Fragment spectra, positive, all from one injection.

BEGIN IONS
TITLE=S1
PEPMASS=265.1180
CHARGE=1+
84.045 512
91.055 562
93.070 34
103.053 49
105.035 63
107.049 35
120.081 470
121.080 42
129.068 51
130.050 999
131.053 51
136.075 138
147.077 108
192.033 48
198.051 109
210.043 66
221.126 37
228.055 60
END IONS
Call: [M+H]+ of C13H16N2O4. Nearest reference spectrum Phenylacetylglutamine, NC(=O)CCC(NC(=O)Cc1ccccc1)C(=O)O; the fit is partial, so an isomer is as likely. (Organic acids and derivatives / Carboxylic acids and derivatives). tR 95 s.
Peaks:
- 84.045 C4H6NO+
- 91.055 C7H7+
- 129.068 C10H9+
- 130.050 C5H8NO3+
- 136.075 C8H10NO+
- 147.077 C5H11N2O3+

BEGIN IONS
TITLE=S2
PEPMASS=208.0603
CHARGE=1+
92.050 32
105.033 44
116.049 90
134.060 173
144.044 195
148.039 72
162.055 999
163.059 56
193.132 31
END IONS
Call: Likely formula C10H9NO4 ([M+H]+, ion C10H10NO4+). Likely class: Indoles and derivatives. Confidence 0.99. tR 100 s.
Peaks:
- 105.033 C7H5O+
- 116.049 C8H6N+
- 134.060 C8H8NO+
- 144.044 C9H6NO+
- 148.039 C8H6NO2+
- 162.055 C9H8NO2+
Structure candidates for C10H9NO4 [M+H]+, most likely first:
- 14% 2-(7-hydroxy-2-oxo-1,3-dihydroindol-3-yl)acetic acid, O=C(O)CC1C(=O)Nc2c(O)cccc21
- 5% 2-(6-hydroxy-2-oxo-1,3-dihydroindol-3-yl)acetic acid, O=C(O)CC1C(=O)Nc2cc(O)ccc21
- 3% 2-(5-hydroxy-2-oxo-1,3-dihydroindol-3-yl)acetic acid, O=C(O)CC1C(=O)Nc2ccc(O)cc21 (in silico)
- 78% other

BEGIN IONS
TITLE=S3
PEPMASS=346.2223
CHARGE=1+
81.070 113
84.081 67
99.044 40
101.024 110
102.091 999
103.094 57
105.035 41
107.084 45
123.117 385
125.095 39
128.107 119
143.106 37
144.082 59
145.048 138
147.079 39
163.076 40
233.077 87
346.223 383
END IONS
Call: Likely formula C17H31NO6 ([M+H]+, ion C17H32NO6+). Confidence 0.94. tR 74 s.
Peaks:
- 81.070 C6H9+
- 84.081 C5H10N+
- 101.024 C4H5O3+
- 102.091 C5H12NO+
- 105.035 C7H5O+
- 107.084 C8H11+
- 123.117 C9H15+
- 128.107 C7H14NO+
- 144.082 C10H10N+
- 145.048 C6H9O4+
- 163.076 C10H11O2+
- 346.223 C17H32NO6+ precursor
Structure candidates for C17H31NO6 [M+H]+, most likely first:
- 16% CC1(C)CC(OC(=O)CCC(=O)OCCO)CC(C)(C)N1CCO (in silico)
- 5% CC1(C)CC(OCCOC(=O)CCC(=O)O)CC(C)(C)N1CCO (in silico)
- 79% other

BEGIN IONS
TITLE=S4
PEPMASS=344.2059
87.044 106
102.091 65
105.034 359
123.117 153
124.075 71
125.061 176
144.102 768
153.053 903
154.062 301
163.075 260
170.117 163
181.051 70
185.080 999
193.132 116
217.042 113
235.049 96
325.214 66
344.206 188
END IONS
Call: Unassigned. tR 120 s.

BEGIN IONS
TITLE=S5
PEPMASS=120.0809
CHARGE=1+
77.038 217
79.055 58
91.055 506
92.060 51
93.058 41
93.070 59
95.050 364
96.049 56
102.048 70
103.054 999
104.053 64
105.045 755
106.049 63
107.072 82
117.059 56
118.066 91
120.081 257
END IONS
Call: The ion is C8H10N+. Possibly formed in the source. Confidence 1.00. tR 28 s.
Peaks:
- 77.038 C6H5+
- 79.055 C6H7+
- 91.055 C7H7+
- 93.070 C7H9+
- 103.054 C8H7+
- 120.081 C8H10N+ precursor

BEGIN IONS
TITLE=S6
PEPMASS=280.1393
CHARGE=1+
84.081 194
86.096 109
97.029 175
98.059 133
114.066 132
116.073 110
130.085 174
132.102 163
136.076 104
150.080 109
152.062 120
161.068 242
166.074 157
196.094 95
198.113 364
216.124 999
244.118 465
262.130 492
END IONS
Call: Likely formula C11H21NO7 ([M+H]+, ion C11H22NO7+). Likely class: Carboxylic acids and derivatives. Confidence 0.95. tR 23 s.
Peaks:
- 84.081 C5H10N+
- 86.096 C5H12N+
- 97.029 C5H5O2+
- 98.059 C5H8NO+
- 130.085 C6H12NO2+
- 132.102 C6H14NO2+
- 136.076 C8H10NO+
- 198.113 C10H16NO3+
- 216.124 C10H18NO4+
- 244.118 C11H18NO5+
- 262.130 C11H20NO6+
Structure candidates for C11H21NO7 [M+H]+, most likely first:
- 22% CC(C)C(NCC(=O)C(O)C(O)C(O)CO)C(=O)O
- 20% N-(1-Deoxy-1-fructosyl)valine, CC(C)C(NCC1(O)OC(CO)C(O)C1O)C(=O)O
- 19% N-(1-deoxy-fructopyranos-1-yl)-valine betaine, CC(C)C(NCC1(O)OCC(O)C(O)C1O)C(=O)O
- 8% CC(C)C(NC(C=O)C(O)C(O)C(O)CO)C(=O)O
- 31% other

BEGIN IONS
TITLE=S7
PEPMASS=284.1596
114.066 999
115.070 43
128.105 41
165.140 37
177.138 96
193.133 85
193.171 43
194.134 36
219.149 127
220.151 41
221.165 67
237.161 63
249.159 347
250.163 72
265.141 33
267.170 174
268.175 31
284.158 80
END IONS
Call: Not annotated. tR 132 s.

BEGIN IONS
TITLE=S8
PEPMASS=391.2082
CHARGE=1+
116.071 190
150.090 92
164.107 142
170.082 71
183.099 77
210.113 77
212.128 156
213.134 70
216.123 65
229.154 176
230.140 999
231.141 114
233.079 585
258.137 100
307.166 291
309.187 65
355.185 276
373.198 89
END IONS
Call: Likely formula C17H30N2O8 ([M+H]+, ion C17H31N2O8+). Likely class: Carboxylic acids and derivatives. Confidence 0.94. tR 70 s.
Peaks:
- 116.071 C5H10NO2+
- 150.090 C9H12NO+
- 164.107 C10H14NO+
- 170.082 C8H12NO3+
- 183.099 C5H15N2O5+
- 210.113 C11H16NO3+
- 212.128 C11H18NO3+
- 216.123 C10H18NO4+
- 229.154 C11H21N2O3+
- 307.166 C16H23N2O4+
- 309.187 C14H29O7+
- 355.185 C17H27N2O6+
- 373.198 C17H29N2O7+
Structure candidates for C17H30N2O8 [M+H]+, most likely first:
- 16% CC(C)CC(NCC(=O)C(O)C(O)C(O)CO)C(=O)N1CCCC1C(=O)O (in silico)
- 84% other

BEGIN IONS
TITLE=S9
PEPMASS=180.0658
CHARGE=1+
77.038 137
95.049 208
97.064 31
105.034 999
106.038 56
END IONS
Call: The ion is C9H10NO3+. Likely class: Benzene and substituted derivatives. Confidence 1.00. tR 85 s.
Peaks:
- 77.038 C6H5+
- 95.049 C6H7O+
- 105.034 C7H5O+

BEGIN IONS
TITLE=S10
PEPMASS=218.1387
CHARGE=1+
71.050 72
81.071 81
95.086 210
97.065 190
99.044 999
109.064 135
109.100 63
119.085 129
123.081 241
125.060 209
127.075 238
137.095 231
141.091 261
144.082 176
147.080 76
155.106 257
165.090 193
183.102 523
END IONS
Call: Likely formula C10H16O4 ([M+NH4]+, ion C10H20NO4+). Confidence 0.96. tR 82 s.
Peaks:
- 71.050 C4H7O+
- 81.071 C6H9+
- 95.086 C7H11+
- 97.065 C6H9O+
- 99.044 C5H7O2+
- 109.064 C7H9O+
- 109.100 C8H13+
- 119.085 C9H11+
- 123.081 C8H11O+
- 125.060 C7H9O2+
- 127.075 C7H11O2+
- 137.095 C9H13O+
- 141.091 C8H13O2+
- 147.080 C10H11O+
- 155.106 C9H15O2+
- 165.090 C10H13O2+
- 183.102 C10H15O3+
Structure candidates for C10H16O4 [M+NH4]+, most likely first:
- 32% 6,9-dioxo-decanoic acid, CC(=O)CCC(=O)CCCCC(=O)O
- 3% 4-acetyl-4-hydroxyoctane-2,7-dione, CC(=O)CCC(O)(CC(C)=O)C(C)=O
- 65% other

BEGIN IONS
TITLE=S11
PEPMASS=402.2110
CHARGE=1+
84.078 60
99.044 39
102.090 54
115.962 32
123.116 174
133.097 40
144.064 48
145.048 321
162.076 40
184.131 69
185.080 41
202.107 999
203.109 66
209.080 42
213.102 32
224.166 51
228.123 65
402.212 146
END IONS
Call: Likely formula C19H31NO8 ([M+H]+, ion C19H32NO8+). Likely class: Carboxylic acids and derivatives. Confidence 0.93. tR 141 s.
Peaks:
- 102.090 C5H12NO+
- 123.116 C9H15+
- 144.064 C6H10NO3+
- 145.048 C6H9O4+
- 162.076 C6H12NO4+
- 184.131 C10H18NO2+
- 185.080 C9H13O4+
- 202.107 C9H16NO4+
- 209.080 C11H13O4+
- 224.166 C13H22NO2+
- 228.123 C11H18NO4+
- 402.212 C19H32NO8+ precursor
Structure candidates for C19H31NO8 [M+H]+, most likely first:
- 22% CC1(C)CC(OC(=O)CCC(=O)O)CC(C)(C)N1CCOC(=O)CCC(=O)O (in silico)
- 78% other

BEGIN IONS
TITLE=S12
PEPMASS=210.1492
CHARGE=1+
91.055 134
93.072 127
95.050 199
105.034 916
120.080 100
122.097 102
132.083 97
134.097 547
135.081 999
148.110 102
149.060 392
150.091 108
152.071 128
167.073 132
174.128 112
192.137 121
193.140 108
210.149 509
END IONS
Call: The ion is C12H20NO2+. Confidence 0.99. tR 52 s.
Peaks:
- 91.055 C7H7+
- 95.050 C6H7O+
- 105.034 C7H5O+
- 120.080 C8H10N+
- 122.097 C8H12N+
- 134.097 C9H12N+
- 135.081 C9H11O+
- 148.110 C10H14N+
- 150.091 C9H12NO+
- 152.071 C8H10NO2+
- 174.128 C12H16N+
- 192.137 C12H18NO+
- 210.149 C12H20NO2+ precursor

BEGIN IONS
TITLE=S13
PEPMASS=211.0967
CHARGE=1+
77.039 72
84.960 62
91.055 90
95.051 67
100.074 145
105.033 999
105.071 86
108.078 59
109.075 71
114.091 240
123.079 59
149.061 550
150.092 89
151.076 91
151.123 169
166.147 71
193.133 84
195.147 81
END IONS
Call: Likely formula C11H14O4 ([M+H]+, ion C11H15O4+). Confidence 0.92. tR 73 s.
Peaks:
- 77.039 C6H5+
- 91.055 C7H7+
- 95.051 C6H7O+
- 105.033 C7H5O+
- 105.071 C8H9+
- 123.079 C8H11O+
- 149.061 C9H9O2+
- 151.076 C9H11O2+
Structure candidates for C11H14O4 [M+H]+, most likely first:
- 32% 2-(2-Hydroxyethoxy)ethyl benzoate, O=C(OCCOCCO)c1ccccc1
- 29% 2-(methoxymethoxy)ethyl benzoate, COCOCCOC(=O)c1ccccc1
- 39% other

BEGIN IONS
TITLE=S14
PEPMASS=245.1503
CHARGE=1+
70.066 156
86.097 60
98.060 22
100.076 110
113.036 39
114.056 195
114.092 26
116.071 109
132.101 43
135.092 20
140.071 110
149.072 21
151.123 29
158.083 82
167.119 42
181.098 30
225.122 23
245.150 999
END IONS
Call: Likely formula C11H21N2O4 ([M]+, ion C11H21N2O4+). Likely class: Carboxylic acids and derivatives. Confidence 0.85. tR 23 s.
Peaks:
- 70.066 C4H8N+
- 86.097 C5H12N+
- 98.060 C5H8NO+
- 100.076 C5H10NO+
- 113.036 C4H5N2O2+
- 114.056 C5H8NO2+
- 114.092 C6H12NO+
- 116.071 C5H10NO2+
- 132.101 C6H14NO2+
- 135.092 C8H11N2+
- 140.071 C7H10NO2+
- 149.072 C8H9N2O+
- 151.123 C9H15N2+
- 167.119 C9H15N2O+
- 181.098 C9H13N2O2+
- 245.150 C11H21N2O4+ precursor
Structure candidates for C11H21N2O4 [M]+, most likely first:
- 18% C[N+](C)(C)C(CO)C(=O)N1CCCC1C(=O)O (in silico)
- 82% other

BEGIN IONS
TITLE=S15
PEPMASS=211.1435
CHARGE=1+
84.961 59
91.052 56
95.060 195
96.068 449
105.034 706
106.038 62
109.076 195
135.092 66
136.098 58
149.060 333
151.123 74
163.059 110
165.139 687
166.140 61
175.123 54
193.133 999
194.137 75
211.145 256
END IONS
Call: Likely formula C11H18N2O2 ([M+H]+, ion C11H19N2O2+). Confidence 0.96. tR 105 s.
Peaks:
- 91.052 C2H7N2O2+
- 95.060 C5H7N2+
- 105.034 C7H5O+
- 109.076 C6H9N2+
- 135.092 C8H11N2+
- 151.123 C9H15N2+
- 165.139 C10H17N2+
- 175.123 C11H15N2+
- 193.133 C11H17N2O+
- 211.145 C11H19N2O2+ precursor
Structure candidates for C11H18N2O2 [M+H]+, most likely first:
- 14% 8-(1H-imidazol-2-yl)octanoic acid, O=C(O)CCCCCCCc1ncc[nH]1
- 7% 8-(1H-imidazol-5-yl)octanoic acid, O=C(O)CCCCCCCc1cnc[nH]1
- 4% 7-(1-methylimidazol-2-yl)heptanoic acid, Cn1ccnc1CCCCCCC(=O)O
- 75% other

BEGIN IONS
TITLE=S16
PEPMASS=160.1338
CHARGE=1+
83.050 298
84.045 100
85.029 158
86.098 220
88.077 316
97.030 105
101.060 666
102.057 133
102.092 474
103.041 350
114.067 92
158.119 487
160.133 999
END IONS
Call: The ion is C8H18NO2+. Confidence 1.00. tR 18 s.
Peaks:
- 83.050 C5H7O+
- 84.045 C4H6NO+
- 85.029 C4H5O2+
- 86.098 C5H12N+
- 88.077 C4H10NO+
- 101.060 C5H9O2+
- 102.057 C4H8NO2+
- 102.092 C5H12NO+
- 160.133 C8H18NO2+ precursor

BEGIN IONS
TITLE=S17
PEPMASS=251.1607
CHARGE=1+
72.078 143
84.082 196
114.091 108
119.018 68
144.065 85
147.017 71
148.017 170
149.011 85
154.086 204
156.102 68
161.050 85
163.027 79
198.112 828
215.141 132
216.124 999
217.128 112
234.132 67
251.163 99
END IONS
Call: Likely formula C10H22N2O5 ([M+H]+, ion C10H23N2O5+). Confidence 0.95. tR 14 s.
Peaks:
- 84.082 C5H10N+
- 114.091 C6H12NO+
- 154.086 C8H12NO2+
- 156.102 C8H14NO2+
- 198.112 C10H16NO3+
- 215.141 C10H19N2O3+
- 216.124 C10H18NO4+
- 234.132 C10H20NO5+
Structure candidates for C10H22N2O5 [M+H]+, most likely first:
- 10% NCCCCNCC(=O)C(O)C(O)C(O)CO (in silico)
- 6% NCCCCNCC1(O)OCC(O)C(O)C1O (in silico)
- 4% NCCCCNC(C=O)C(O)C(O)C(O)CO (in silico)
- 80% other

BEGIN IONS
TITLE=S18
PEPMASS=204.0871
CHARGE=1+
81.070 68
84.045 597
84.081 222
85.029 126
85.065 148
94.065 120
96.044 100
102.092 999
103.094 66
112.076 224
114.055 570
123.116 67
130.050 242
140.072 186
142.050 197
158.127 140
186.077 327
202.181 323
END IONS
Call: The ion is C8H14NO5+. Likely class: Carboxylic acids and derivatives. Confidence 1.00. tR 22 s.
Peaks:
- 81.070 C6H9+
- 84.045 C4H6NO+
- 84.081 C5H10N+
- 85.029 C4H5O2+
- 85.065 C5H9O+
- 94.065 C6H8N+
- 96.044 C5H6NO+
- 102.092 C5H12NO+
- 112.076 C6H10NO+
- 114.055 C5H8NO2+
- 130.050 C5H8NO3+
- 140.072 C7H10NO2+
- 142.050 C6H8NO3+
- 186.077 C8H12NO4+

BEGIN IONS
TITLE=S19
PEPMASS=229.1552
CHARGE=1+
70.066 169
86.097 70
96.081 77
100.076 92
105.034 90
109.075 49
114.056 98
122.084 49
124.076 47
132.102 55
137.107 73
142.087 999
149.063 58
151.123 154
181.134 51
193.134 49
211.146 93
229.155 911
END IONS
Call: Likely formula C11H20N2O3 ([M+H]+, ion C11H21N2O3+). Confidence 0.81. tR 27 s.
Peaks:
- 70.066 C4H8N+
- 86.097 C5H12N+
- 96.081 C6H10N+
- 100.076 C5H10NO+
- 105.034 C7H5O+
- 109.075 C6H9N2+
- 114.056 C5H8NO2+
- 124.076 C7H10NO+
- 132.102 C6H14NO2+
- 137.107 C8H13N2+
- 142.087 C7H12NO2+
- 151.123 C9H15N2+
- 181.134 C10H17N2O+
- 193.134 C11H17N2O+
- 211.146 C11H19N2O2+
- 229.155 C11H21N2O3+ precursor

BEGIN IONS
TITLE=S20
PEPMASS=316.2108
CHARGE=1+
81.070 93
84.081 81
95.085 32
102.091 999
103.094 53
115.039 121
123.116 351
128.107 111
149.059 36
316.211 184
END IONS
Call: Likely formula C16H29NO5 ([M+H]+, ion C16H30NO5+). Likely class: Fatty Acyls. Confidence 0.91. tR 141 s.
Peaks:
- 81.070 C6H9+
- 84.081 C5H10N+
- 102.091 C5H12NO+
- 115.039 C5H7O3+
- 123.116 C9H15+
- 128.107 C7H14NO+
- 316.211 C16H30NO5+ precursor
Structure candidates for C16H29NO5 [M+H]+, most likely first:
- 11% COC(=O)CCC(=O)OCCN1C(C)(C)CC(O)CC1(C)C
- 3% CC1(C)CC(OC(=O)CCCC(=O)O)CC(C)(C)N1CCO (in silico)
- 3% COC(=O)CCC(=O)OC1CC(C)(C)N(CCO)C(C)(C)C1 (in silico)
- 83% other

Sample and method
Species: Homo sapiens
Mass spectrometer: impact
Sample metadata: material: feces; method: C18 reverse phase, positive ESI, Bruker Maxis Impact; clinical group: healthy; extract: methanol-water (1:1)
Title: SEED Grants - - Fecal
